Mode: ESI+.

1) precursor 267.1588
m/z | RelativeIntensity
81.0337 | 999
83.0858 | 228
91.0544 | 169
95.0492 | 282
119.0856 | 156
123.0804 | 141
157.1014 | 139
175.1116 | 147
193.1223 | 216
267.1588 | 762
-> Ion formula C15H23O4+; adduct and structure open. Retention time: 14.3 min.

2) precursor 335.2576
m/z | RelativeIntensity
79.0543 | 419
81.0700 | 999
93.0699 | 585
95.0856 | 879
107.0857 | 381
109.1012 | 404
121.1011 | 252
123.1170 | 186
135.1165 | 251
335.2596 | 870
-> Ion formula C21H35O3+; adduct and structure open. Possibly formed in the source. Retention time: 14.4 min.

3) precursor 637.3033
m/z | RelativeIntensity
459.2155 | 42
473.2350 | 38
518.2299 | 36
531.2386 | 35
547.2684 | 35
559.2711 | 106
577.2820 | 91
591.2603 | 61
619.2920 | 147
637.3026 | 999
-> Best formula C34H41FN4O7 as [M+H]+; not identified further. Retention time: 14.4 min.

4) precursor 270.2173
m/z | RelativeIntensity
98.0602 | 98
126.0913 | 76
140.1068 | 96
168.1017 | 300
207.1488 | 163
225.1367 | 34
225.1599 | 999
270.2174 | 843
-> C14H28N3O2+; most likely C14H27N3O2 as [M+H]+. No structure assigned. Retention time: 14.6 min.

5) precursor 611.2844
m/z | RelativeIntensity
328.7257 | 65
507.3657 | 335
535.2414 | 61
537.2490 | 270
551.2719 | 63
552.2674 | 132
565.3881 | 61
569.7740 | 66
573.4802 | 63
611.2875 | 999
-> No confident match or formula. Retention time: 14.7 min.

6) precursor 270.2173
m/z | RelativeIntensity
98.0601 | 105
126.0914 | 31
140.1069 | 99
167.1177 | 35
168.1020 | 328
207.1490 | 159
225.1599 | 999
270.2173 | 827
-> C14H28N3O2+; most likely C14H27N3O2 as [M+H]+. No structure assigned. Retention time: 14.8 min.

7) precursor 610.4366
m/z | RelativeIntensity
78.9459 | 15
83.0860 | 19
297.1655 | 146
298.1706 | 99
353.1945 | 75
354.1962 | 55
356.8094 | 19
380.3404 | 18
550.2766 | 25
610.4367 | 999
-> No annotation. Retention time: 15.1 min.

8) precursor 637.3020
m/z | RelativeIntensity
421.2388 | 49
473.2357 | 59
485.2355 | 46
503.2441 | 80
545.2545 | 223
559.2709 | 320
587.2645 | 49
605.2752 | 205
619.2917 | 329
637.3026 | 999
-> C37H41N4O6+; most likely C37H40N4O6 as [M+H]+. No structure assigned. Likely class: Tetrapyrroles and derivatives. Retention time: 15.1 min.

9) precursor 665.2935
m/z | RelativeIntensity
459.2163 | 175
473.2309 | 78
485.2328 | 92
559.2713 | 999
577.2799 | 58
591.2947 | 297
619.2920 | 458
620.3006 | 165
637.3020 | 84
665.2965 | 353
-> No annotation. Retention time: 15.2 min.

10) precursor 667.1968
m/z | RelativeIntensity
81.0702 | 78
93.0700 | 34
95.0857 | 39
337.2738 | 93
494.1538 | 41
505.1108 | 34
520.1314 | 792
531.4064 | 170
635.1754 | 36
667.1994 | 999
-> No confident match or formula. Retention time: 15.3 min.

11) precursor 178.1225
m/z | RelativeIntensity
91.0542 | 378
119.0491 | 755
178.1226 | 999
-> Ion formula C11H16NO+; adduct and structure open. Retention time: 15.3 min.
Candidates for C11H16NO [M]+, with the chance of each: trimethyl(phenacyl)azanium, C[N+](C)(C)CC(=O)c1ccccc1 28%; (2-formylphenyl)methyl-trimethylazanium, C[N+](C)(C)Cc1ccccc1C=O 18%; [(E)-2-(4-hydroxyphenyl)ethenyl]-trimethylazanium, C[N+](C)(C)C=Cc1ccc(O)cc1 13%; trimethyl-(4-methylbenzoyl)azanium, Cc1ccc(C(=O)[N+](C)(C)C)cc1 5%; something else 36%

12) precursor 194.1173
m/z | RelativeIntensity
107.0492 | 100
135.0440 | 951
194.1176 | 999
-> Ion formula C11H16NO2+; adduct and structure open. Retention time: 15.3 min.

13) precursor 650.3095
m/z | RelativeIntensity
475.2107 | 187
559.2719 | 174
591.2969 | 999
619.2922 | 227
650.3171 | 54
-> Unknown. Retention time: 15.3 min.

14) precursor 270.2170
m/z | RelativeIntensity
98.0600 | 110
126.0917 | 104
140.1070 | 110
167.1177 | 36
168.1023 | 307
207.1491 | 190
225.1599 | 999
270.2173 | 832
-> C14H28N3O2+; most likely C14H27N3O2 as [M+H]+. No structure assigned. Retention time: 15.4 min.

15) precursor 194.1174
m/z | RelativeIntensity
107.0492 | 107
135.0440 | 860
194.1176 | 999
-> Ion formula C11H16NO2+; adduct and structure open. Retention time: 15.5 min.

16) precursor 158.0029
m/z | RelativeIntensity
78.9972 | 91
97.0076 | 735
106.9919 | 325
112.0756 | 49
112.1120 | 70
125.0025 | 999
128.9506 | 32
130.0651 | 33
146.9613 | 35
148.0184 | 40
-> Not annotated. Retention time: 15.6 min.

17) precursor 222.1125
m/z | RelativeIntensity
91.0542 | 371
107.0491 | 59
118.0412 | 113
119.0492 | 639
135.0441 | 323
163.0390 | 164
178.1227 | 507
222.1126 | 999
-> Ion formula C12H16NO3+; adduct and structure open. Retention time: 15.6 min.

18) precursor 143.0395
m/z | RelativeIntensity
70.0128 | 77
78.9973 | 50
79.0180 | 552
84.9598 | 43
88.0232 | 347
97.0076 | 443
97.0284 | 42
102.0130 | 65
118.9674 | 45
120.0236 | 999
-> Unassigned. Retention time: 15.6 min.

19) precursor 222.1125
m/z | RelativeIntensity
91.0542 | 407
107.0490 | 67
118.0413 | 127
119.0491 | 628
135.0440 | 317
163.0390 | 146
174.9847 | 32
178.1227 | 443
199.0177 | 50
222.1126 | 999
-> Ion formula C12H16NO3+; adduct and structure open. Retention time: 15.8 min.

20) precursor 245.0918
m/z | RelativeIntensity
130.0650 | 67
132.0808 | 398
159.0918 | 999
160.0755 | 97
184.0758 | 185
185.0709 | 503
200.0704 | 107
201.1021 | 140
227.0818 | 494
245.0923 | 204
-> Ion formula C13H13N2O3+; adduct and structure open. Retention time: 15.8 min.

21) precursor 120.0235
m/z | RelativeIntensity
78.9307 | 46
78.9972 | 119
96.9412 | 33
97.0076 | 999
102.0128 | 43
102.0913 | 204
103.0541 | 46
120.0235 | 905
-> No annotation. Retention time: 15.8 min.

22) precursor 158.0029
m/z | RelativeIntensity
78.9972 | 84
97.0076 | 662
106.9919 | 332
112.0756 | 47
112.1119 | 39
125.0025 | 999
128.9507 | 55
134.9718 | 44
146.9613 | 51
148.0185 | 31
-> No annotation. Retention time: 15.9 min.

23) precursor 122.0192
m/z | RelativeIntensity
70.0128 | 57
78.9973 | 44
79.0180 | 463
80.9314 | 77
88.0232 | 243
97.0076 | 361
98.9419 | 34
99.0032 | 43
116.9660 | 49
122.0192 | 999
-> Unassigned. Retention time: 15.9 min.

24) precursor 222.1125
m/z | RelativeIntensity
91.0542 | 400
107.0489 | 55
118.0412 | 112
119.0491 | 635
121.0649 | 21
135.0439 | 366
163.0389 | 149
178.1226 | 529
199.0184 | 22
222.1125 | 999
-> Ion formula C12H16NO3+; adduct and structure open. Retention time: 15.9 min.

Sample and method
Source: Solanum lycopersicum
Acquired on: Q Exactive
Study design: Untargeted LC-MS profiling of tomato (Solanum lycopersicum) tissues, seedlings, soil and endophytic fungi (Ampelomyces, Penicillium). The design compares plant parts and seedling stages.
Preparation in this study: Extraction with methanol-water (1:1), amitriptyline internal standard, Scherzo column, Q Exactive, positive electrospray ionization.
This injection: material: Leaves; method: Scherzo column, positive ESI, Q Exactive; extract: methanol-water (1:1)
Study: Tomato Endophyte Positive Mode
